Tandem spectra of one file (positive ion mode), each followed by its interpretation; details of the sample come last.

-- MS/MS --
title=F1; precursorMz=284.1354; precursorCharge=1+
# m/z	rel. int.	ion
110.0715	100	C5H8N3+
284.1372	27	C11H18N5O4+ (precursor)
84.0445	17	C4H6NO+
147.0765	16	C5H11N2O3+
249.0982	13	C11H13N4O3+ (H2O + NH3 lost)
156.0771	12	C6H10N3O2+
138.0527	10	C5H6N4O+•
126.0556	9	C6H8NO2+
186.0766	7
130.0501	7	C5H8NO3+
266.1237	7
155.0932	5	C6H11N4O+
168.0657	5	C8H10NO3+
221.1053	5
-> C11H18N5O4+; most likely C11H17N5O4 as [M+H]+. No structure assigned. RT 0.8 min. Energy setting: 32.
Chance of each structure for C11H17N5O4 [M+H]+: Histidylglutamine, NC(=O)CCC(NC(=O)C(N)Cc1c[nH]cn1)C(=O)O: 0.45 | not listed: 0.55

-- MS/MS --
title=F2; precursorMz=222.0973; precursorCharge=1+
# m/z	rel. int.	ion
138.0550	100	C7H8NO2+ (CH8O4 lost)
126.0551	67	C6H8NO2+ (C2H8O4 lost)
144.0658	44	C6H10NO3+ (C2H6O3 lost)
186.0758	32	C8H12NO4+ (2 H2O lost)
168.0660	25	C8H10NO3+ (3 H2O lost)
204.0866	24	C8H14NO5+ (H2O lost)
84.0446	20	C4H6NO+
98.0603	8	C5H8NO+
96.0449	7	C5H6NO+
60.0449	4	C2H6NO+
126.0762	3
127.0384	3	C6H7O3+ (C2H9NO3 lost)
97.0294	2	C5H5O2+
-> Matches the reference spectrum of N-acetylglucosamine. Formula C8H15NO6, ion [M+H]+, structure CC(O)=NC1C(O)OC(CO)C(O)C1O. Ambiguous: N-Acetyl-D-Mannosamine (CC(O)=NC(C=O)C(O)C(O)C(O)CO) fits too. RT 0.7 min. Energy setting: 32.

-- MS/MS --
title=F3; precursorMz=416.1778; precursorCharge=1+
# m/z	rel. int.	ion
213.0985	100	C8H13N4O3+
110.0715	51	C5H8N3+
126.0552	31	C6H8NO2+
84.0446	15	C4H6NO+
195.0886	7	C8H11N4O2+
138.0665	5	C6H8N3O+
398.1756	3
129.1019	3
237.0989	3
296.1322	2
278.1236	2
84.0808	2
110.0967	2
156.0780	2
-> Ion formula C16H26N5O8+; adduct and structure open. Another ion of the same compound would help confirm this. RT 0.8 min. Energy setting: 32.

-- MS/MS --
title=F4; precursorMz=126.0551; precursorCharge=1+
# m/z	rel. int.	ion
84.0445	100	C4H6NO+ (C2H2O lost)
109.0285	35	C6H5O2+ (NH3 lost)
126.0540	31	C6H8NO2+ (precursor)
98.0601	22	C5H8NO+ (CO lost)
96.0444	20	C5H6NO+ (CH2O lost)
81.0336	11	C5H5O+ (CH3NO lost)
108.0442	7	C6H6NO+ (H2O lost)
70.0654	5	C4H8N+ (C2O2 lost)
80.0496	5	C5H6N+ (CH2O2 lost)
53.0389	4
55.0544	3
69.0334	3
56.0499	3
97.0520	2
-> Ion formula C6H8NO2+; adduct and structure open. Possibly formed in the source. May be an in-source fragment of F2. RT 0.7 min. Energy setting: 32.

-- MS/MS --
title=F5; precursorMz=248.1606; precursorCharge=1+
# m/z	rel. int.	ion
84.0809	100	C5H10N+
248.1625	48	C10H22N3O4+ (precursor)
129.1025	37	C6H13N2O+
74.0602	15	C3H8NO+
147.1129	13	C6H15N2O2+
231.1359	11
186.0762	11
120.0656	10	C4H10NO3+
148.0604	9	C5H10NO4+
230.1520	9
230.1036	9
101.1073	8	C5H13N2+
84.0446	8	C4H6NO+
130.0505	7	C5H8NO3+
-> C10H22N3O4+; most likely C10H21N3O4 as [M+H]+. No structure assigned. RT 0.8 min. Energy setting: 32.
Chance of each structure for C10H21N3O4 [M+H]+: Lysyl threonine, CC(O)C(NC(=O)C(N)CCCCN)C(=O)O: 0.47 | Thr-Lys, CC(O)C(N)C(=O)NC(CCCCN)C(=O)O: 0.05 | not listed: 0.48

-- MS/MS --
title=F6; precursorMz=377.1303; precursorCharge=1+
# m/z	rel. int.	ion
191.0659	100	C6H11N2O5+
159.0766	39	C6H11N2O3+
187.0714	32	C7H11N2O4+
141.0660	30	C6H9N2O2+
145.0608	23	C5H9N2O3+
102.0550	19	C4H8NO2+
173.0552	11	C6H9N2O4+
76.0394	10	C2H6NO2+
84.0445	9	C4H6NO+
124.0396	9	C6H6NO2+
70.0288	7	C3H4NO+
302.0988	7	C11H16N3O7+ (C2H5NO2 lost)
156.0288	6	C6H6NO4+
190.0823	5	C6H12N3O4+
-> C13H21N4O9+; most likely C13H20N4O9 as [M+H]+. No structure assigned. RT 0.7 min. Energy setting: 32.
Chance of each structure for C13H20N4O9 [M+H]+: NCC(=O)NC(CCC(=O)O)C(=O)NC(CC(=O)O)C(=O)NCC(=O)O (in silico): 0.11 | not listed: 0.89

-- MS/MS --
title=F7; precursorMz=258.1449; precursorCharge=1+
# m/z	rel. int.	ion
258.1453	100	C11H20N3O4+ (precursor)
129.1024	67	C6H13N2O+
84.0445	35	C4H6NO+
84.0808	34	C5H10N+
130.0862	21	C6H12NO2+
240.1343	14	C11H18N3O3+ (H2O lost)
147.1128	14	C6H15N2O2+
130.0509	11	C5H8NO3+
157.0973	9
102.0551	7	C4H8NO2+
148.0606	7	C5H10NO4+
222.1238	7
241.0743	6
195.1143	4
-> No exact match. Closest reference: a known compound, NC(CCCCNC(=O)CCC(N)C(=O)O)C(=O)O ([M+H]+ 276.1554), shifted by -18.0106 (-H2O). That gives C11H20N3O4+. Treat the relationship as a lead only. RT 0.8 min. Energy setting: 32.

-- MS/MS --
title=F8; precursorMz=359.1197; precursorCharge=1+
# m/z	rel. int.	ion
159.0766	100	C6H11N2O3+
141.0660	75	C6H9N2O2+
187.0714	72	C7H11N2O4+
102.0551	52	C4H8NO2+
84.0445	45	C4H6NO+
284.0878	34	C11H14N3O6+ (C2H5NO2 lost)
124.0396	21	C6H6NO2+
173.0556	13	C6H9N2O4+
96.0444	12	C5H6NO+
302.0984	10	C11H16N3O7+ (C2H3NO lost)
227.0662	10	C9H11N2O5+
341.1095	9	C13H17N4O7+ (H2O lost)
257.0223	8
199.0711	7	C8H11N2O4+
-> Ion formula C13H19N4O8+; adduct and structure open. RT 0.7 min. Energy setting: 32.
Chance of each structure for C13H20N4O9 [M+H-H2O]+: NCC(=O)NC(CCC(=O)O)C(=O)NC(CC(=O)O)C(=O)NCC(=O)O (in silico): 0.15 | not listed: 0.85

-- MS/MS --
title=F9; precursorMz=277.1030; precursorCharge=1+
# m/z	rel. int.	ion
84.0445	100	C4H6NO+
259.0924	58	C10H15N2O6+ (H2O lost)
241.0820	57	C10H13N2O5+ (2 H2O lost)
130.0500	51	C5H8NO3+
148.0605	36	C5H10NO4+
102.0551	21	C4H8NO2+
195.0766	10	C9H11N2O3+ (CH6O4 lost)
213.0870	10	C9H13N2O4+ (CH2O2 + H2O lost)
167.0816	5	C8H11N2O2+
223.0714	3
129.0662	3
-> C10H17N2O7+; most likely C10H16N2O7 as [M+H]+. No structure assigned. RT 0.8 min. Energy setting: 32.
Chance of each structure for C10H16N2O7 [M+H]+: Glu-glu, NC(CCC(=O)O)C(=O)NC(CCC(=O)O)C(=O)O: 0.19 | .gamma.-Glutamyl-L-glutamic Acid, NC(CCC(=O)NC(CCC(=O)O)C(=O)O)C(=O)O: 0.04 | not listed: 0.77

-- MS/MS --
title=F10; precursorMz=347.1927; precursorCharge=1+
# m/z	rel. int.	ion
218.1501	100	C9H20N3O3+
84.0809	75	C5H10N+
129.1024	54	C6H13N2O+
201.1232	23	C9H17N2O3+
347.1934	12	C14H27N4O6+ (precursor)
240.1353	7	C11H18N3O3+
147.1125	7	C6H15N2O2+
84.0449	6	C4H6NO+
195.1145	6
258.1455	5	C11H20N3O4+ (C3H7NO2 lost)
130.0499	5	C5H8NO3+
329.1834	5	C14H25N4O5+ (H2O lost)
101.1072	4	C5H13N2+
130.0860	3	C6H12NO2+
-> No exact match. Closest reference: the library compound, NC(CCCCNC(=O)CCC(N)C(=O)O)C(=O)O ([M+H]+ 276.1554), shifted by +71.0371 (+C3H5NO). Formula C14H26N4O6, [M+H]+. Treat the relationship as a lead only. RT 0.7 min. Energy setting: 32.

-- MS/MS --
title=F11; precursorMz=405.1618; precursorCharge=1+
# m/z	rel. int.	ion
147.0766	100	C5H11N2O3+
130.0502	100	C5H8NO3+
258.1085	79	C10H16N3O5+
84.0444	77	C4H6NO+
241.0822	62	C10H13N2O5+
102.0553	45	C4H8NO2+
259.0922	27	C10H15N2O6+
276.1184	23	C10H18N3O6+
240.0980	18	C10H14N3O4+
156.9812	18
223.0716	17	C10H11N2O4+
248.9919	15
174.9921	14
140.9869	12
-> C15H25N4O9+; most likely C15H24N4O9 as [M+H]+. No structure assigned. RT 0.8 min. Energy setting: 32.

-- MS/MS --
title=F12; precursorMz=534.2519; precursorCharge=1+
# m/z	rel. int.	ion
534.2529	100	C20H36N7O10+ (precursor)
175.1191	29	C6H15N4O2+
304.1618	28	C11H22N5O5+
203.1029	12	C8H15N2O4+
116.0708	10	C5H10NO2+
158.0930	9	C6H12N3O2+
70.0653	9	C4H8N+
231.0978	8	C9H15N2O5+
269.1236	6	C10H21O8+
287.1357	6	C11H19N4O5+
140.0705	5	C7H10NO2+
102.0550	5	C4H8NO2+
84.0445	5	C4H6NO+
112.0874	5	C5H10N3+
-> C20H36N7O10+; most likely C20H35N7O10 as [M+H]+. No structure assigned. Likely class: Polypeptides. RT 0.8 min. Energy setting: 32.
Chance of each structure for C20H35N7O10 [M+H]+: CC(O)C(N)C(=O)NC(CCC(=O)O)C(=O)NC(CCC(=O)O)C(=O)NC(CCCNC(=N)N)C(=O)O (in silico): 0.18 | not listed: 0.82

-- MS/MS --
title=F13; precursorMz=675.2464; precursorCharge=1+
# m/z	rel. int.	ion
204.0867	100	C8H14NO5+
138.0550	82	C7H8NO2+
168.0657	41	C8H10NO3+
274.0921	39	C11H16NO7+
126.0550	35	C6H8NO2+
222.0975	34	C8H16NO6+
186.0761	26	C8H12NO4+
366.1399	20	C14H24NO10+
121.0286	13	C7H5O2+
292.1021	11	C11H18NO8+
167.0340	11	C8H7O4+
144.0657	10	C6H10NO3+
197.0445	10	C9H9O5+
84.0444	7	C4H6NO+
-> Neutral formula C25H42N2O19 ([M+H]+); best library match 3'-SLN, SMILES C1(CO)OC(O)C(NC(C)=O)C(O)C1OC1OC(CO)C(O)C(OC2(C(=O)O)CC(O)C(NC(C)=O)C(C(O)C(O)CO)O2)C1O. Ambiguous: 6'-SLN (CC(=O)NC1C(O)OC(CO)C(OC2OC(COC3(C(=O)O)CC(O)C(NC(C)=O)C(C(O)C(O)CO)O3)C(O)C(O)C2O)C1O) fits too. RT 0.8 min. Energy setting: 32.

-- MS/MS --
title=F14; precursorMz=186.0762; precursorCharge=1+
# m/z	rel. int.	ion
138.0551	100	C7H8NO2+ (CH4O2 lost)
144.0657	68	C6H10NO3+ (C2H2O lost)
126.0551	42	C6H8NO2+ (C2H4O2 lost)
186.0765	29	C8H12NO4+ (precursor)
168.0657	20	C8H10NO3+ (H2O lost)
127.0333	16
98.0602	15	C5H8NO+ (C3H4O3 lost)
96.0446	13	C5H6NO+ (C3H6O3 lost)
97.0284	8	C5H5O2+ (C3H7NO2 lost)
109.0285	6	C6H5O2+ (C2H7NO2 lost)
84.0444	5	C4H6NO+
60.0447	5	C2H6NO+
108.0449	3
81.0338	3
-> Ion formula C8H12NO4+; adduct and structure open. Likely class: Organooxygen compounds. Possibly formed in the source. RT 0.7 min. Energy setting: 32.

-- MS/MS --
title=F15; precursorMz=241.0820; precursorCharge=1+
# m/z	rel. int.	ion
84.0445	100	C4H6NO+
130.0502	58	C5H8NO3+
241.0815	40	C10H13N2O5+ (precursor)
195.0764	3
102.0553	2
223.0688	2
-> Ion formula C10H13N2O5+; adduct and structure open. RT 0.8 min. Energy setting: 32.

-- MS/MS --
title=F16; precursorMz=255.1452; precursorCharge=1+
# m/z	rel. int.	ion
110.0715	100	C5H8N3+
156.0771	22	C6H10N3O2+ (C5H9NO lost)
209.1401	12	C10H17N4O+ (CH2O2 lost)
237.1386	8
138.0663	6	C6H8N3O+
152.0817	5
164.1183	3	C9H14N3+ (C2H5NO3 lost)
83.0601	2	C4H7N2+
-> Tentative: histidyl-dl-valine (C11H18N4O3, [M+H]+), CC(C)C(NC(=O)C(N)Cc1c[nH]cn1)C(=O)O, or a close isomer. RT 0.8 min. Energy setting: 32.

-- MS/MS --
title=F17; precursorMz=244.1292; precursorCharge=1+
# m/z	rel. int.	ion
70.0653	100	C4H8N+
226.0691	92
244.1261	57
227.1027	57	C10H15N2O4+ (NH3 lost)
115.0864	43	C5H11N2O+
184.0601	35	C8H10NO4+ (C2H8N2 lost)
129.1024	35	C6H13N2O+
156.0671	34
84.0807	30	C5H10N+
84.0443	29	C4H6NO+
173.0920	28	C7H13N2O3+ (C3H5NO lost)
110.0716	28	C5H8N3+
111.0754	23
112.0506	19	C4H6N3O+
-> Ion formula C10H18N3O4+; adduct and structure open. RT 0.8 min. Energy setting: 32.

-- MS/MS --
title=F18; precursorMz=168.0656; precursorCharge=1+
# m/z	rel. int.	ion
138.0551	100	C7H8NO2+ (CH2O lost)
96.0445	38	C5H6NO+ (C3H4O2 lost)
126.0551	37	C6H8NO2+ (C2H2O lost)
98.0601	18	C5H8NO+ (C3H2O2 lost)
168.0655	8	C8H10NO3+ (precursor)
122.0602	6
150.0551	5	C8H8NO2+ (H2O lost)
81.0334	4	C5H5O+ (C3H5NO2 lost)
109.0284	4	C6H5O2+ (C2H5NO lost)
69.0337	2	C4H5O+ (C4H5NO2 lost)
124.0401	2
80.0493	2	C5H6N+ (C3H4O3 lost)
-> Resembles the [M+H-2H2O]+ spectrum of N-acetylglucosamine (CC(O)=NC1C(O)OC(CO)C(O)C1O, m/z 186.0761); the precursor differs by -H2O. That gives C8H10NO3+. Treat the relationship as a lead only. Possibly an in-source product of F14. RT 0.7 min. Energy setting: 32.

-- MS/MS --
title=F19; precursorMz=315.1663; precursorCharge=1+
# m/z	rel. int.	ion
129.1024	100	C6H13N2O+
315.1668	53	C13H23N4O5+ (precursor)
240.1349	29	C11H18N3O3+ (C2H5NO2 lost)
110.0714	28	C5H8N3+
84.0809	26	C5H10N+
84.0445	20	C4H6NO+
88.0391	17	C3H6NO2+
222.1262	9
133.0611	8	C4H9N2O3+
223.1084	7	C11H15N2O3+ (C2H8N2O2 lost)
249.0989	6	C11H13N4O3+ (C2H10O2 lost)
221.1032	5	C10H13N4O2+ (C3H10O3 lost)
70.0285	5	C3H4NO+
139.0867	5	C7H11N2O+
-> Ion formula C13H23N4O5+; adduct and structure open. RT 0.8 min. Energy setting: 32.
Chance of each structure: Glu-Lys-Gly, NCCCCC(NC(=O)C(N)CCC(=O)O)C(=O)NCC(=O)O as [M+H-H2O]+: 0.18 | NCCCCC(NC(=O)C1CCC(=O)N1)C(=O)NCC(=O)O as [M+H]+ (in silico): 0.04 | not listed: 0.78

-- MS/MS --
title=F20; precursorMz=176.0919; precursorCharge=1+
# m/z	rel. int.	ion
117.0548	100	C5H9O3+ (C2H5NO lost)
176.0929	80	C7H14NO4+ (precursor)
116.0707	44	C5H10NO2+ (C2H4O2 lost)
70.0652	39	C4H8N+
98.0603	39	C5H8NO+ (C2H6O3 lost)
87.0443	31	C4H7O2+ (C3H7NO2 lost)
60.0811	30	C3H10N+
158.0816	23	C7H12NO3+ (H2O lost)
140.0706	20	C7H10NO2+ (2 H2O lost)
130.0987	17
148.0875	15
71.0493	11	C4H7O+
99.0442	10	C5H7O2+ (C2H7NO2 lost)
102.0920	9	C5H12NO+ (C2H2O3 lost)
-> C7H14NO4+; most likely C7H13NO4 as [M+H]+. No structure assigned. RT 0.8 min. Energy setting: 32.
Chance of each structure for C7H13NO4 [M+H]+: Spermidic acid, O=C(O)CCCNCCC(=O)O: 0.27 | CC(CC(=O)O)NC(C)C(=O)O: 0.11 | not listed: 0.62

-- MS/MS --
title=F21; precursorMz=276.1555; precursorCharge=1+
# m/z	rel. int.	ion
148.0606	100	C5H10NO4+
130.0501	92	C5H8NO3+
84.0809	90	C5H10N+
84.0445	89	C4H6NO+
102.0551	32	C4H8NO2+
129.1024	28	C6H13N2O+
241.0814	19
147.0779	15
258.1145	11
214.0710	11
259.1450	10
260.0767	10
168.0657	8	C8H10NO3+
147.1142	7
-> C11H22N3O5+; most likely C11H21N3O5 as [M+H]+. No structure assigned. RT 0.8 min. Energy setting: 32.

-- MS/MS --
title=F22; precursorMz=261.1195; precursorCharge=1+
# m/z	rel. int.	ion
129.1024	100	C6H13N2O+
84.0809	51	C5H10N+
185.0559	42	C7H9N2O4+ (C2H8N2O lost)
209.0927	39
130.0503	38	C5H8NO3+
227.0645	37
244.0831	31
202.0824	30	C7H12N3O4+ (C2H5NO lost)
84.0445	28	C4H6NO+
147.0767	28	C5H11N2O3+
147.1131	28	C6H15N2O2+
87.0553	23	C3H7N2O+
133.0609	22	C4H9N2O3+
116.0343	22	C4H6NO3+
-> C9H17N4O5+; most likely C9H16N4O5 as [M+H]+. No structure assigned. RT 0.8 min. Energy setting: 32.
Chance of each structure for C9H16N4O5 [M+H]+: Asn-Gln, NC(=O)CCC(NC(=O)C(N)CC(N)=O)C(=O)O: 0.22 | Glutaminyl-asparagine, NC(=O)CCC(N)C(=O)NC(CC(N)=O)C(=O)O: 0.03 | not listed: 0.75

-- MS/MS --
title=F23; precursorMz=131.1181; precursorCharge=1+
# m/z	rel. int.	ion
114.0915	100	C6H12NO+ (NH3 lost)
72.0809	38	C4H10N+ (C2H5NO lost)
131.1183	22	C6H15N2O+ (precursor)
90.0551	21
72.0447	12	C3H6NO+ (C3H9N lost)
82.0527	11
110.0711	3
95.0490	2
-> Ion formula C6H15N2O+; adduct and structure open. Possibly formed in the source. RT 0.8 min. Energy setting: 32.

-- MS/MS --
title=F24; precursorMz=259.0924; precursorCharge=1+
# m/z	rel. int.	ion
84.0445	100	C4H6NO+
130.0500	52	C5H8NO3+
241.0822	33	C10H13N2O5+ (H2O lost)
148.0605	29	C5H10NO4+
259.0903	12	C10H15N2O6+ (precursor)
102.0549	11	C4H8NO2+
195.0764	9	C9H11N2O3+ (CH2O2 + H2O lost)
213.0872	7	C9H13N2O4+ (CH2O2 lost)
167.0814	5	C8H11N2O2+ (C2H4O4 lost)
223.0721	3
129.0666	3
129.1024	2
130.1068	2
-> Ion formula C10H15N2O6+; adduct and structure open. Likely class: Carboxylic acids and derivatives. RT 0.8 min. Energy setting: 32.

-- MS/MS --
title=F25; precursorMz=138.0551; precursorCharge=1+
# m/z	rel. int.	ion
138.0551	100	C7H8NO2+ (precursor)
96.0445	84	C5H6NO+ (C2H2O lost)
69.0336	23	C4H5O+ (C3H3NO lost)
110.0601	7	C6H8NO+ (CO lost)
82.0652	7	C5H8N+ (C2O2 lost)
97.0284	7	C5H5O2+ (C2H3N lost)
-> Ion formula C7H8NO2+; adduct and structure open. RT 0.7 min. Energy setting: 32.

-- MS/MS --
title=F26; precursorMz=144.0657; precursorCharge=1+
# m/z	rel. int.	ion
144.0655	100	C6H10NO3+ (precursor)
98.0599	20	C5H8NO+ (CH2O2 lost)
99.0441	19	C5H7O2+ (CH3NO lost)
126.0553	14	C6H8NO2+ (H2O lost)
84.0808	9
69.0336	8	C4H5O+ (C2H5NO2 lost)
109.0284	8	C6H5O2+ (H2O + NH3 lost)
100.0757	6	C5H10NO+ (CO2 lost)
81.0334	6	C5H5O+ (CH5NO2 lost)
84.0440	6	C4H6NO+ (C2H4O2 lost)
72.0445	5	C3H6NO+ (C3H4O2 lost)
71.0494	4	C4H7O+ (C2H3NO2 lost)
83.0490	4	C5H7O+ (CH3NO2 lost)
70.0654	4	C4H8N+ (C2H2O3 lost)
-> Ion formula C6H10NO3+; adduct and structure open. Possibly formed in the source. RT 0.7 min. Energy setting: 32.

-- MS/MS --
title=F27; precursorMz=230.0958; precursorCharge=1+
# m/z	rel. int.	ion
127.0326	100	C5H7N2S+
186.1062	66	C8H16N3S+ (CO2 lost)
230.0957	30	C9H16N3O2S+ (precursor)
60.0811	19	C3H10N+ protonated trimethylamine
196.0607	7
100.0216	3	C4H6NS+
195.0765	3
171.0759	3
84.0445	2
213.0855	2
116.0707	2
-> Neutral formula C9H15N3O2S ([M+H]+); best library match Ergothioneine, SMILES C[N+](C)(C)C(Cc1c[nH]c(=S)[nH]1)C(=O)[O-]. Isomers are not excluded. RT 0.8 min. Energy setting: 32.

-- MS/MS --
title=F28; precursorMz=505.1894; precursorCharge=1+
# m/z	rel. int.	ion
187.0716	100	C7H11N2O4+
190.0824	71	C6H12N3O4+
505.1885	58	C18H29N6O11+ (precursor)
316.1141	46	C12H18N3O7+
173.0562	44	C6H9N2O4+
159.0766	38	C6H11N2O3+
141.0660	38	C6H9N2O2+
169.0610	34	C7H9N2O3+
84.0444	32	C4H6NO+
130.0501	32	C5H8NO3+
102.0551	29	C4H8NO2+
87.0554	28	C3H7N2O+
156.0291	23	C6H6NO4+
284.0872	21	C11H14N3O6+
-> C18H29N6O11+; most likely C18H28N6O11 as [M+H]+. No structure assigned. RT 0.8 min. Energy setting: 32.
Chance of each structure for C18H28N6O11 [M+H]+: NC(=O)CC(NC(=O)C(CCC(=O)O)NC(=O)CNC(=O)CCC(N)C(=O)O)C(=O)NCC(=O)O (in silico): 0.12 | not listed: 0.88

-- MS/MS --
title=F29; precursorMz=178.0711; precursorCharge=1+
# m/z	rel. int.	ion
132.0657	100	C5H10NO3+ (CH2O2 lost)
114.0551	99	C5H8NO2+ (CH2O2 + H2O lost)
178.0711	38	C6H12NO5+ (precursor)
96.0446	31	C5H6NO+ (CH6O4 lost)
160.0607	24	C6H10NO4+ (H2O lost)
74.0235	22	C2H4NO2+
142.0509	21	C6H8NO3+ (2 H2O lost)
86.0600	11	C4H8NO+ (C2H4O4 lost)
97.0284	8	C5H5O2+ (CH7NO3 lost)
110.0718	4
132.0430	4
105.9359	2
84.0806	2
-> Ion formula C6H12NO5+; adduct and structure open. RT 0.8 min. Energy setting: 32.

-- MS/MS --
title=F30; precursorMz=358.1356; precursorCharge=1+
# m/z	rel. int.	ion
358.1353	100	C13H20N5O7+ (precursor)
186.0875	50	C7H12N3O3+
84.0445	44	C4H6NO+
341.1090	42	C13H17N4O7+ (NH3 lost)
284.0875	34	C11H14N3O6+ (C2H6N2O lost)
212.0665	34	C8H10N3O4+
223.0716	34	C10H11N2O4+
200.0666	33	C7H10N3O4+
157.0612	28	C6H9N2O3+
169.0614	27	C7H9N2O3+
155.0452	25	C6H7N2O3+
187.0715	23	C7H11N2O4+
159.0764	23	C6H11N2O3+
151.0503	22	C7H7N2O2+
-> Ion formula C13H20N5O7+; adduct and structure open. RT 0.7 min. Energy setting: 32.

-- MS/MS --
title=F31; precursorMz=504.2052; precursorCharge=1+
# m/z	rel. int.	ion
243.1088	100	C9H15N4O4+
132.0768	92	C4H10N3O2+
226.0824	67	C9H12N3O4+
87.0553	49	C3H7N2O+
262.1032	35	C9H16N3O6+
209.0558	31	C9H9N2O4+
84.0445	30	C4H6NO+
358.1357	30	C13H20N5O7+
147.0765	28	C5H11N2O3+
115.0503	26	C4H7N2O2+
244.0928	21	C9H14N3O5+
130.0501	20	C5H8NO3+
324.0826	19	C13H14N3O7+
504.2042	18	C18H30N7O10+ (precursor)
-> C18H30N7O10+; most likely C18H29N7O10 as [M+H]+. No structure assigned. RT 0.8 min. Energy setting: 32.
Chance of each structure for C18H29N7O10 [M+H]+: NC(=O)CCC(NC(=O)C(CC(=O)O)NC(=O)C(CCC(N)=O)NC(=O)C(N)CC(N)=O)C(=O)O (in silico): 0.21 | not listed: 0.79

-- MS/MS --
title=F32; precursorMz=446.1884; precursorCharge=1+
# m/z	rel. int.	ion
243.1086	100	C9H15N4O4+
110.0715	71	C5H8N3+
126.0552	54	C6H8NO2+
261.1557	34	C10H21N4O4+
225.0982	29	C9H13N4O3+
129.1025	29	C6H13N2O+
84.0444	27	C4H6NO+
84.0806	16	C5H10N+
423.7193	10
326.1458	10
156.0763	6	C6H10N3O2+
152.0820	6	C7H10N3O+
138.0660	6	C6H8N3O+
428.1741	4
-> C17H28N5O9+; most likely C17H27N5O9 as [M+H]+. No structure assigned. RT 0.8 min. Energy setting: 32.
Chance of each structure for C17H27N5O9 [M+H]+: CC(=O)NC1C(OCC(NC(=O)C(N)Cc2cnc[nH]2)C(=O)O)OC(CO)C(O)C1O (in silico): 0.11 | CC(=O)NC1C(OCC(N)C(=O)NC(Cc2cnc[nH]2)C(=O)O)OC(CO)C(O)C1O (in silico): 0.05 | not listed: 0.84

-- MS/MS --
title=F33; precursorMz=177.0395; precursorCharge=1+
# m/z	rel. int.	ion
95.0129	100	C5H3O2+ (CH6O4 lost)
85.0285	35	C4H5O2+ (C2H4O4 lost)
141.0184	29	C6H5O4+ (2 H2O lost)
129.0184	17	C5H5O4+ (CH4O2 lost)
113.0234	17	C5H5O3+ (CH2O2 + H2O lost)
105.0007	12
97.0286	7	C5H5O2+ (CH4O4 lost)
57.0338	7	C3H5O+
69.0336	6	C4H5O+
111.0078	5	C5H3O3+ (CH6O3 lost)
73.0285	3	C3H5O2+
83.0129	3	C4H3O2+ (C2H6O4 lost)
177.0413	2	C6H9O6+ (precursor)
-> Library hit: Ascorbic acid; C6H8O6; [M+H]+; O=C1OC(C(O)CO)C(O)=C1O. Ambiguous: OCC(O)c1oc(O)c(O)c1O fits too. RT 0.8 min. Energy setting: 32.

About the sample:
Species: Homo sapiens
Mass spectrometer: Thermo Q Exactive HF-X Orbitrap
Run details: birth outcome: Not-live birth; material: seminal plasma; clinical group: low semen quality; chromatography: Reversed phase; Acquity UPLC HSS T3 C18 (100 x 2.1mm, 1.8um)
Dataset: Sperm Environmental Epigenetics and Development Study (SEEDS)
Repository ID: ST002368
